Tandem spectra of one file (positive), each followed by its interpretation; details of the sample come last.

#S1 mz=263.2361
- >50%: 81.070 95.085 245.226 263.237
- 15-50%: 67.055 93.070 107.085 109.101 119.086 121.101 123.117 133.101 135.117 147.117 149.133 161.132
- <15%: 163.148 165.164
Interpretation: Composition C18H31O+; not identified further. Likely class: Fatty Acyls. Elutes at 6.5 min.
Assigned peaks: 67.055 C5H7+; 81.070 C6H9+; 93.070 C7H9+; 95.085 C7H11+; 107.085 C8H11+; 109.101 C8H13+; 119.086 C9H11+; 121.101 C9H13+; 123.117 C9H15+; 133.101 C10H13+; 135.117 C10H15+; 147.117 C11H15+; 149.133 C11H17+; 161.132 C12H17+; 163.148 C12H19+; 165.164 C12H21+ loss of C6H10O; 245.226 C18H29+ loss of H2O; 263.237 C18H31O+ precursor

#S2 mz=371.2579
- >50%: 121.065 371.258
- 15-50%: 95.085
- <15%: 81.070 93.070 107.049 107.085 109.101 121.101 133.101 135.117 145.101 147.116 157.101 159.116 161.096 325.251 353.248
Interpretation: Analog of boldenone propionate (CCC(=O)OC1CCC2C3CCC4=CC(=O)C=CC4(C)C3CCC12C); mass difference +28.0313, +C2H4. Likely C24H34O3, observed as [M+H]+. The formula is firmer than the structure. Elutes at 6.5 min.
Assigned peaks: 81.070 C6H9+; 93.070 C7H9+; 95.085 C7H11+; 107.085 C8H11+; 109.101 C8H13+; 121.065 C8H9O+; 121.101 C9H13+; 133.101 C10H13+; 135.117 C10H15+; 145.101 C11H13+; 147.116 C11H15+; 161.096 C11H13O+; 371.258 C24H35O3+ precursor

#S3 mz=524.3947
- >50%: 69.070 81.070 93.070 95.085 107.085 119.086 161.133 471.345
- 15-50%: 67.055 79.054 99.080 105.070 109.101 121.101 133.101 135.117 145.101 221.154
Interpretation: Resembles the [M+NH4]+ spectrum of alisol A 24-acetate (CC(=O)OC(C(O)CC(C)C1=C2CC(O)C3C4(C)CCC(=O)C(C)(C)C4CCC3(C)C2(C)CC1)C(C)(C)O, m/z 550.4102); the precursor differs by -C2H2. Likely C30H50O6, observed as [M+NH4]+. The link is tentative. Elutes at 6.5 min.
Assigned peaks: 67.055 C5H7+; 69.070 C5H9+; 79.054 C6H7+; 81.070 C6H9+; 93.070 C7H9+; 95.085 C7H11+; 99.080 C6H11O+; 105.070 C8H9+; 107.085 C8H11+; 109.101 C8H13+; 119.086 C9H11+; 121.101 C9H13+; 133.101 C10H13+; 135.117 C10H15+; 145.101 C11H13+; 161.133 C12H17+

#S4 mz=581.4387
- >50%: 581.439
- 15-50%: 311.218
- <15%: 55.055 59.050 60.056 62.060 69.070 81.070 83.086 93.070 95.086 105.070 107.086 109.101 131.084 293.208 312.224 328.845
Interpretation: Likely formula C32H62O7 ([M+Na]+, ion C32H62NaO7+). Elutes at 6.5 min.
Assigned peaks: 55.055 C4H7+; 59.050 C3H7O+; 69.070 C5H9+; 81.070 C6H9+; 83.086 C6H11+; 93.070 C7H9+; 95.086 C7H11+; 105.070 C8H9+; 107.086 C8H11+; 109.101 C8H13+; 293.208 C16H30NaO3+; 311.218 C16H32NaO4+; 581.439 C32H62NaO7+ precursor

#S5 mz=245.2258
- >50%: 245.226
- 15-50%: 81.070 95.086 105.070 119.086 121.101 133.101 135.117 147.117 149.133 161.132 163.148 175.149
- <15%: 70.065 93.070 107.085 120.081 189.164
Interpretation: The ion is best explained as C18H29+. Co-elutes with S1, which gives this ion as a fragment: possibly formed in the source. Elutes at 6.5 min.
Assigned peaks: 81.070 C6H9+; 93.070 C7H9+; 95.086 C7H11+; 105.070 C8H9+; 107.085 C8H11+; 119.086 C9H11+; 121.101 C9H13+; 133.101 C10H13+; 135.117 C10H15+; 147.117 C11H15+ loss of C7H14; 149.133 C11H17+ loss of C7H12; 161.132 C12H17+ loss of C6H12; 163.148 C12H19+ loss of C6H10; 175.149 C13H19+ loss of C5H10; 189.164 C14H21+ loss of C4H8; 245.226 C18H29+ precursor

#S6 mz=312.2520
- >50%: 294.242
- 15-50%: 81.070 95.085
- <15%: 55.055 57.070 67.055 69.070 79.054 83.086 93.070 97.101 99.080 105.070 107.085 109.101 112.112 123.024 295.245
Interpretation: Composition C18H34NO3+; not identified further. Elutes at 6.5 min.
Assigned peaks: 55.055 C4H7+; 57.070 C4H9+; 67.055 C5H7+; 69.070 C5H9+; 79.054 C6H7+; 81.070 C6H9+; 83.086 C6H11+; 93.070 C7H9+; 95.085 C7H11+; 97.101 C7H13+; 99.080 C6H11O+; 105.070 C8H9+; 107.085 C8H11+; 109.101 C8H13+; 112.112 C7H14N+; 294.242 C18H32NO2+ loss of H2O

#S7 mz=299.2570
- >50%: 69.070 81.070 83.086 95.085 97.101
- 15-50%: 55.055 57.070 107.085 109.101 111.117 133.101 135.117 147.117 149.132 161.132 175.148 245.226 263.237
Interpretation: Composition C18H35O3+; not identified further. Elutes at 6.5 min.
Assigned peaks: 55.055 C4H7+; 57.070 C4H9+; 69.070 C5H9+; 81.070 C6H9+; 83.086 C6H11+; 95.085 C7H11+; 97.101 C7H13+; 107.085 C8H11+; 109.101 C8H13+; 111.117 C8H15+; 133.101 C10H13+; 135.117 C10H15+; 147.117 C11H15+; 149.132 C11H17+; 161.132 C12H17+; 245.226 C18H29+ loss of 3 H2O; 263.237 C18H31O+ loss of 2 H2O

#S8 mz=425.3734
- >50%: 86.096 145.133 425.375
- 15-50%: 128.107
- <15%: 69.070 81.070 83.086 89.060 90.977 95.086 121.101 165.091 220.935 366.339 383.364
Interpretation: Likely formula C25H48N2O3 ([M+H]+, ion C25H49N2O3+). Elutes at 6.5 min.
Assigned peaks: 69.070 C5H9+; 81.070 C6H9+; 83.086 C6H11+; 86.096 C5H12N+; 95.086 C7H11+; 121.101 C9H13+; 128.107 C7H14NO+; 145.133 C7H17N2O+; 165.091 C10H13O2+; 366.339 C23H44NO2+ loss of C2H5NO; 383.364 C23H47N2O2+ loss of C2H2O; 425.375 C25H49N2O3+ precursor

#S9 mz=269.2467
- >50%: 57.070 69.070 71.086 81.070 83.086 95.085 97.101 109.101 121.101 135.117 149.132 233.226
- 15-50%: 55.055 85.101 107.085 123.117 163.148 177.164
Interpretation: Composition C17H33O2+; not identified further. Likely class: Fatty Acyls. Elutes at 6.5 min.
Assigned peaks: 55.055 C4H7+; 57.070 C4H9+; 69.070 C5H9+; 71.086 C5H11+; 81.070 C6H9+; 83.086 C6H11+; 85.101 C6H13+; 95.085 C7H11+; 97.101 C7H13+; 107.085 C8H11+; 109.101 C8H13+; 121.101 C9H13+; 123.117 C9H15+; 135.117 C10H15+; 233.226 C17H29+ loss of 2 H2O
Chance of each structure for C17H34O3 [M+H-H2O]+: methyl 7-hydroxyhexadecanoate, CCCCCCCCCC(O)CCCCCC(=O)OC 7%; methyl 10-hydroxyhexadecanoate, CCCCCCC(O)CCCCCCCCC(=O)OC 7%; methyl 8-hydroxyhexadecanoate, CCCCCCCCC(O)CCCCCCC(=O)OC 6%; methyl 6-hydroxyhexadecanoate, CCCCCCCCCCC(O)CCCCC(=O)OC 5%; methyl 9-hydroxyhexadecanoate, CCCCCCCC(O)CCCCCCCC(=O)OC 3%; other 72%

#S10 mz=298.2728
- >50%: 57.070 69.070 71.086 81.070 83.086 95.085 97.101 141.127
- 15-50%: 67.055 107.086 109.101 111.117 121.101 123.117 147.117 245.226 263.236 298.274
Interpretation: Composition C18H36NO2+; not identified further. Likely class: Fatty Acyls. Elutes at 6.5 min.
Assigned peaks: 57.070 C4H9+; 67.055 C5H7+; 69.070 C5H9+; 71.086 C5H11+; 81.070 C6H9+; 83.086 C6H11+; 95.085 C7H11+; 97.101 C7H13+; 107.086 C8H11+; 109.101 C8H13+; 111.117 C8H15+; 121.101 C9H13+; 123.117 C9H15+; 141.127 C9H17O+; 147.117 C11H15+; 245.226 C18H29+ loss of 2 H2O + NH3; 263.236 C18H31O+ loss of H2O + NH3; 298.274 C18H36NO2+ precursor

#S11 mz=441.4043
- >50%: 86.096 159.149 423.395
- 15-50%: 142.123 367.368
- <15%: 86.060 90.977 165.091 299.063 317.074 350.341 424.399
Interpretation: Likely formula C26H52N2O3 ([M+H]+, ion C26H53N2O3+). Elutes at 6.6 min.
Assigned peaks: 86.060 C4H8NO+; 86.096 C5H12N+; 142.123 C8H16NO+; 159.149 C8H19N2O+; 165.091 C10H13O2+; 350.341 C23H44NO+ loss of C3H9NO2; 367.368 C23H47N2O+ loss of C3H6O2; 423.395 C26H51N2O2+ loss of H2O

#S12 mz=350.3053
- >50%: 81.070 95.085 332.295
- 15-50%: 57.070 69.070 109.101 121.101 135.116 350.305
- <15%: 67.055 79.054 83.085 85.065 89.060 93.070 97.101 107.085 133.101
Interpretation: Composition C22H40NO2+; not identified further. Elutes at 6.6 min.
Assigned peaks: 57.070 C4H9+; 67.055 C5H7+; 69.070 C5H9+; 79.054 C6H7+; 81.070 C6H9+; 83.085 C6H11+; 85.065 C5H9O+; 93.070 C7H9+; 95.085 C7H11+; 97.101 C7H13+; 107.085 C8H11+; 109.101 C8H13+; 121.101 C9H13+; 133.101 C10H13+; 135.116 C10H15+; 332.295 C22H38NO+ loss of H2O; 350.305 C22H40NO2+ precursor

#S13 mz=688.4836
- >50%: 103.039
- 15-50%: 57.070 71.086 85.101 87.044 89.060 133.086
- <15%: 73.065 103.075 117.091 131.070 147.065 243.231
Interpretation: Likely formula C33H66O13 ([M+NH4]+, ion C33H70NO13+). Likely class: Carboxylic acids and derivatives. Elutes at 6.6 min.
Assigned peaks: 57.070 C4H9+; 71.086 C5H11+; 73.065 C4H9O+; 85.101 C6H13+; 87.044 C4H7O2+; 89.060 C4H9O2+; 103.039 C4H7O3+; 103.075 C5H11O2+; 117.091 C6H13O2+; 131.070 C6H11O3+; 133.086 C6H13O3+; 147.065 C6H11O4+; 243.231 C15H31O2+
Chance of each structure for C33H66O13 [M+NH4]+: CCCCCCCCCCCOCCOCCOCCOCCOCCOCCOCCOCCOCCOCCOCC(=O)O (in silico) 19%; other 81%

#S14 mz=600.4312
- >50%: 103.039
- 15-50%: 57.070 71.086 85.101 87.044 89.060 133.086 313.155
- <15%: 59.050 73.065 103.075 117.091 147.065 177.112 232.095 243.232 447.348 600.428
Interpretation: Likely formula C29H58O11 ([M+NH4]+, ion C29H62NO11+). Elutes at 6.6 min.
Assigned peaks: 57.070 C4H9+; 59.050 C3H7O+; 71.086 C5H11+; 73.065 C4H9O+; 85.101 C6H13+; 87.044 C4H7O2+; 89.060 C4H9O2+; 103.039 C4H7O3+; 103.075 C5H11O2+; 117.091 C6H13O2+; 133.086 C6H13O3+; 147.065 C6H11O4+; 177.112 C8H17O4+; 243.232 C15H31O2+; 600.428 C29H62NO11+ precursor
Chance of each structure for C29H58O11 [M+NH4]+: CCCCCCCCCCCOCCOCCOCCOCCOCCOCCOCCOCCOCC(=O)O (in silico) 19%; other 81%

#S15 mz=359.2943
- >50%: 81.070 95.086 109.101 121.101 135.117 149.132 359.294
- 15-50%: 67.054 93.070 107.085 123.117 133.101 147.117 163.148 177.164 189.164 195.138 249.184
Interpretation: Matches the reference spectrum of Lithocholic acid. Formula C24H40O3, ion [M+H-H2O]+, structure CC(CCC(=O)O)C1CCC2C3CCC4CC(O)CCC4(C)C3CCC12C. Class: Lipids and lipid-like molecules / Steroids and steroid derivatives. Elutes at 6.7 min.
Assigned peaks: 67.054 C5H7+; 81.070 C6H9+; 93.070 C7H9+; 95.086 C7H11+; 107.085 C8H11+; 109.101 C8H13+; 121.101 C9H13+; 123.117 C9H15+; 133.101 C10H13+; 135.117 C10H15+; 147.117 C11H15+; 149.132 C11H17+; 163.148 C12H19+; 177.164 C13H21+; 189.164 C14H21+; 195.138 C12H19O2+; 249.184 C16H25O2+; 359.294 C24H39O2+ precursor

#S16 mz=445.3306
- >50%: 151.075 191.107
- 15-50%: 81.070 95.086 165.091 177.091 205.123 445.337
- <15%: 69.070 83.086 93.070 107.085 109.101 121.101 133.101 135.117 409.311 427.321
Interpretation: Composition C28H45O4+; not identified further. Likely class: Prenol lipids. Elutes at 6.7 min.
Assigned peaks: 69.070 C5H9+; 81.070 C6H9+; 83.086 C6H11+; 93.070 C7H9+; 95.086 C7H11+; 107.085 C8H11+; 109.101 C8H13+; 121.101 C9H13+; 133.101 C10H13+; 135.117 C10H15+; 151.075 C9H11O2+; 165.091 C10H13O2+; 177.091 C11H13O2+; 191.107 C12H15O2+; 205.123 C13H17O2+; 409.311 C28H41O2+ loss of 2 H2O; 427.321 C28H43O3+ loss of H2O

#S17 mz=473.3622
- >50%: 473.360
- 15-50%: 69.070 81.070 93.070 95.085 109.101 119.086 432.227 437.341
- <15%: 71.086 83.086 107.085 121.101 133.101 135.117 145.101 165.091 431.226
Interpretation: Composition C30H49O4+; not identified further. Elutes at 6.7 min.
Assigned peaks: 69.070 C5H9+; 71.086 C5H11+; 81.070 C6H9+; 83.086 C6H11+; 93.070 C7H9+; 95.085 C7H11+; 107.085 C8H11+; 109.101 C8H13+; 119.086 C9H11+; 121.101 C9H13+; 133.101 C10H13+; 135.117 C10H15+; 145.101 C11H13+; 165.091 C10H13O2+; 437.341 C30H45O2+ loss of 2 H2O; 473.360 C30H49O4+ precursor

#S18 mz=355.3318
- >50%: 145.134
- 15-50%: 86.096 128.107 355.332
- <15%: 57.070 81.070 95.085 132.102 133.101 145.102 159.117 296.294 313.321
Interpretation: Likely formula C21H42N2O2 ([M+H]+, ion C21H43N2O2+). Likely class: Carboximidic acids and derivatives. Elutes at 6.7 min.
Assigned peaks: 57.070 C4H9+; 81.070 C6H9+; 86.096 C5H12N+; 95.085 C7H11+; 128.107 C7H14NO+; 132.102 C6H14NO2+; 133.101 C10H13+; 145.102 C11H13+; 145.134 C7H17N2O+; 159.117 C12H15+; 296.294 C19H38NO+ loss of C2H5NO; 313.321 C19H41N2O+ loss of C2H2O; 355.332 C21H43N2O2+ precursor
Chance of each structure for C21H42N2O2 [M+H]+: CCCCCCCCCCCCCC(=O)NCCCCCNC(C)=O (in silico) 20%; other 80%

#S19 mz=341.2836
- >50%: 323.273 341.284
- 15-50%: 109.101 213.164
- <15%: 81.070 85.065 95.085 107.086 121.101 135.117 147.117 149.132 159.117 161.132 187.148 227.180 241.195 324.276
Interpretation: Composition C24H37O+; not identified further. Likely class: Steroids and steroid derivatives. Elutes at 6.7 min.
Assigned peaks: 81.070 C6H9+; 85.065 C5H9O+; 95.085 C7H11+; 107.086 C8H11+; 109.101 C8H13+; 121.101 C9H13+; 135.117 C10H15+; 147.117 C11H15+; 149.132 C11H17+; 159.117 C12H15+; 161.132 C12H17+; 187.148 C14H19+; 213.164 C16H21+; 227.180 C17H23+; 241.195 C18H25+; 323.273 C24H35+ loss of H2O; 341.284 C24H37O+ precursor
Chance of each structure: CC(CCC=O)C1CCC2C3CCC4CC(O)CCC4(C)C3=CCC12C as [M+H-H2O]+ 4%; CC(=O)CCCC1CCC2C3CC=C4CC(O)CCC4(C)C3CCC12C as [M+H-H2O]+ 3%; Lithocholic acid, CC(CCC(=O)O)C1CCC2C3CCC4CC(O)CCC4(C)C3CCC12C as [M+H-2H2O]+ 3%; other 90%

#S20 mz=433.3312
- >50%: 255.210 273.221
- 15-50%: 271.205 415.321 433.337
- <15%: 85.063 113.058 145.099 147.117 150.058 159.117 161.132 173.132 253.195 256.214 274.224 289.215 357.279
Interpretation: Likely formula C27H44O4 ([M+H]+, ion C27H45O4+). Elutes at 6.7 min.
Assigned peaks: 147.117 C11H15+; 159.117 C12H15+; 161.132 C12H17+; 173.132 C13H17+; 255.210 C19H27+; 271.205 C19H27O+; 273.221 C19H29O+; 289.215 C19H29O2+; 357.279 C24H37O2+ loss of C3H8O2; 415.321 C27H43O3+ loss of H2O

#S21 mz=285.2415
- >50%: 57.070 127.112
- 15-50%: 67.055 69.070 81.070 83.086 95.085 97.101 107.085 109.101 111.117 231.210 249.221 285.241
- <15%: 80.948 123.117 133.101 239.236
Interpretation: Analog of FA 18:2;O; mass difference -12.0000, -C. So [M+H]+ of C17H32O3. The formula is firmer than the structure. Elutes at 6.7 min.
Assigned peaks: 57.070 C4H9+; 67.055 C5H7+; 69.070 C5H9+; 81.070 C6H9+; 83.086 C6H11+; 95.085 C7H11+; 97.101 C7H13+; 107.085 C8H11+; 109.101 C8H13+; 111.117 C8H15+; 123.117 C9H15+; 127.112 C8H15O+; 133.101 C10H13+; 231.210 C17H27+ loss of 3 H2O; 249.221 C17H29O+ loss of 2 H2O; 285.241 C17H33O3+ precursor

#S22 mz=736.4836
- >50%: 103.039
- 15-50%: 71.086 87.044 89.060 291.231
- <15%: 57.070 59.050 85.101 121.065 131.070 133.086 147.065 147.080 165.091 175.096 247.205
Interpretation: Likely formula C37H66O13 ([M+NH4]+, ion C37H70NO13+). Likely class: Phenol ethers. Elutes at 6.8 min.
Assigned peaks: 57.070 C4H9+; 59.050 C3H7O+; 71.086 C5H11+; 85.101 C6H13+; 87.044 C4H7O2+; 89.060 C4H9O2+; 103.039 C4H7O3+; 121.065 C8H9O+; 131.070 C6H11O3+; 133.086 C6H13O3+; 147.065 C6H11O4+; 147.080 C10H11O+; 165.091 C10H13O2+; 175.096 C8H15O4+; 247.205 C17H27O+; 291.231 C19H31O2+
Chance of each structure for C37H66O13 [M+NH4]+: CCCCCCCCCc1ccc(OCCOCCOCCOCCOCCOCCOCCOCCOCCOCCOCC(=O)O)cc1 45%; CCC(C)CCC(CC)c1ccc(OCCOCCOCCOCCOCCOCCOCCOCCOCCOCCOCC(=O)O)cc1 7%; other 48%

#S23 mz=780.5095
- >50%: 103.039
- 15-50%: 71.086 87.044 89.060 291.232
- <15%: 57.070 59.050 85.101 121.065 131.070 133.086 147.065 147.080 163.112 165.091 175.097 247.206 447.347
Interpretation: Likely formula C39H70O14 ([M+NH4]+, ion C39H74NO14+). Likely class: Phenol ethers. Elutes at 6.8 min.
Assigned peaks: 57.070 C4H9+; 59.050 C3H7O+; 71.086 C5H11+; 85.101 C6H13+; 87.044 C4H7O2+; 89.060 C4H9O2+; 103.039 C4H7O3+; 121.065 C8H9O+; 131.070 C6H11O3+; 133.086 C6H13O3+; 147.065 C6H11O4+; 147.080 C10H11O+; 163.112 C11H15O+; 165.091 C10H13O2+; 175.097 C8H15O4+; 247.206 C17H27O+; 291.232 C19H31O2+
Chance of each structure for C39H70O14 [M+NH4]+: CCCCCCCCCc1ccc(OCCOCCOCCOCCOCCOCCOCCOCCOCCOCCOCCOCC(=O)O)cc1 43%; CCC(C)CCC(CC)c1ccc(OCCOCCOCCOCCOCCOCCOCCOCCOCCOCCOCCOCC(=O)O)cc1 6%; other 51%

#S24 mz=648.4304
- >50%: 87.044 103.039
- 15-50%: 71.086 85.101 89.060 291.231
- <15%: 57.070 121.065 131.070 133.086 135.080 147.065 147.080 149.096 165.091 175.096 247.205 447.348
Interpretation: Level 3: related to the [M+NH4]+ ion of Nonoxynol-9, CCCCCCCCCc1ccc(OCCOCCOCCOCCOCCOCCOCCOCCOCCO)cc1, with +O -H2 (+13.9793 Da). So [M+NH4]+ of C33H58O11. Most simply CH2 oxidized to a carbonyl, position undetermined. The link is tentative. Elutes at 6.8 min.
Assigned peaks: 57.070 C4H9+; 71.086 C5H11+; 85.101 C6H13+; 87.044 C4H7O2+; 89.060 C4H9O2+; 103.039 C4H7O3+; 121.065 C8H9O+; 131.070 C6H11O3+; 133.086 C6H13O3+; 135.080 C9H11O+; 147.065 C6H11O4+; 147.080 C10H11O+; 149.096 C10H13O+; 165.091 C10H13O2+; 175.096 C8H15O4+; 247.205 C17H27O+; 291.231 C19H31O2+

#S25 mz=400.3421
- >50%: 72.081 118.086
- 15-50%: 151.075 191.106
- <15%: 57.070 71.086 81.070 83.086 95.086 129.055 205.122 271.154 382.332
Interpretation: Composition C23H46NO4+; not identified further. Likely class: Carboxylic acids and derivatives. Elutes at 6.8 min.
Assigned peaks: 57.070 C4H9+; 71.086 C5H11+; 72.081 C4H10N+; 81.070 C6H9+; 83.086 C6H11+; 95.086 C7H11+; 118.086 C5H12NO2+; 129.055 C6H9O3+; 151.075 C9H11O2+; 191.106 C12H15O2+; 205.122 C13H17O2+; 382.332 C23H44NO3+ loss of H2O

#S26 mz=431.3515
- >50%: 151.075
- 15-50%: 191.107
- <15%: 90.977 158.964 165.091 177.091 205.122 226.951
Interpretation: Composition C28H47O3+; not identified further. Likely class: Prenol lipids. Elutes at 6.8 min.
Assigned peaks: 151.075 C9H11O2+; 165.091 C10H13O2+; 177.091 C11H13O2+; 191.107 C12H15O2+; 205.122 C13H17O2+

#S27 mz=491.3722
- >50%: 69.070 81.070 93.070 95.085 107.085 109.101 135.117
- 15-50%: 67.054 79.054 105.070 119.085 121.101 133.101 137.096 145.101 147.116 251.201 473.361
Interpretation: Composition C30H51O5+; not identified further. Elutes at 6.8 min.
Assigned peaks: 67.054 C5H7+; 69.070 C5H9+; 79.054 C6H7+; 81.070 C6H9+; 93.070 C7H9+; 95.085 C7H11+; 105.070 C8H9+; 107.085 C8H11+; 109.101 C8H13+; 119.085 C9H11+; 121.101 C9H13+; 133.101 C10H13+; 135.117 C10H15+; 137.096 C9H13O+; 145.101 C11H13+; 147.116 C11H15+; 251.201 C16H27O2+; 473.361 C30H49O4+ loss of H2O

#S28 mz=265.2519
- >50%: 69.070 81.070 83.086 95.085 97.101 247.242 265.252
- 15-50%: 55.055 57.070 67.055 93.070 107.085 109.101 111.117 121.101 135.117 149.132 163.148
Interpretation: Composition C18H33O+; not identified further. Likely class: Fatty Acyls. Elutes at 6.9 min.
Assigned peaks: 55.055 C4H7+; 57.070 C4H9+; 67.055 C5H7+; 69.070 C5H9+; 81.070 C6H9+; 83.086 C6H11+; 93.070 C7H9+; 95.085 C7H11+; 97.101 C7H13+; 107.085 C8H11+; 109.101 C8H13+; 111.117 C8H15+; 121.101 C9H13+; 135.117 C10H15+; 149.132 C11H17+; 163.148 C12H19+; 247.242 C18H31+ loss of H2O; 265.252 C18H33O+ precursor

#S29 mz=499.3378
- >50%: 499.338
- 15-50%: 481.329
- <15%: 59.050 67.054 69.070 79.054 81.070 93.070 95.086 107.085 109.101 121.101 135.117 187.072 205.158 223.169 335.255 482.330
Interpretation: Likely formula C29H48O5 ([M+Na]+, ion C29H48NaO5+). Likely class: Prenol lipids. Elutes at 6.9 min.
Assigned peaks: 59.050 C3H7O+; 67.054 C5H7+; 69.070 C5H9+; 79.054 C6H7+; 81.070 C6H9+; 93.070 C7H9+; 95.086 C7H11+; 107.085 C8H11+; 109.101 C8H13+; 121.101 C9H13+; 135.117 C10H15+; 187.072 C10H12NaO2+; 205.158 C14H21O+; 223.169 C14H23O2+; 335.255 C19H36NaO3+; 481.329 C29H46NaO4+ loss of H2O; 499.338 C29H48NaO5+ precursor
Chance of each structure for C29H48O5 [M+Na]+: CC1=C(C)C(=O)C(CCC(C)(O)CCCC(C)CCCC(C)CCCC(C)C(=O)O)=C(C)C1=O 21%; Cc1c(C)c2c(c(C)c1O)CCC(C)(CCCC(C)CCCC(C)(O)CCCC(C)C(=O)O)O2 (in silico) 9%; other 70%

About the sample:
Organism: Homo sapiens
MS platform: Q Exactive
Study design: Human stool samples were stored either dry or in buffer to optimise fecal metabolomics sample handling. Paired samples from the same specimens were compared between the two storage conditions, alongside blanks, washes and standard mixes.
Sample: treatment: stored dry (no buffer); material: stool; method: C18 RP UHPLC positive, Q Exactive
Title: Neurogerm Core buffer-stored samples.
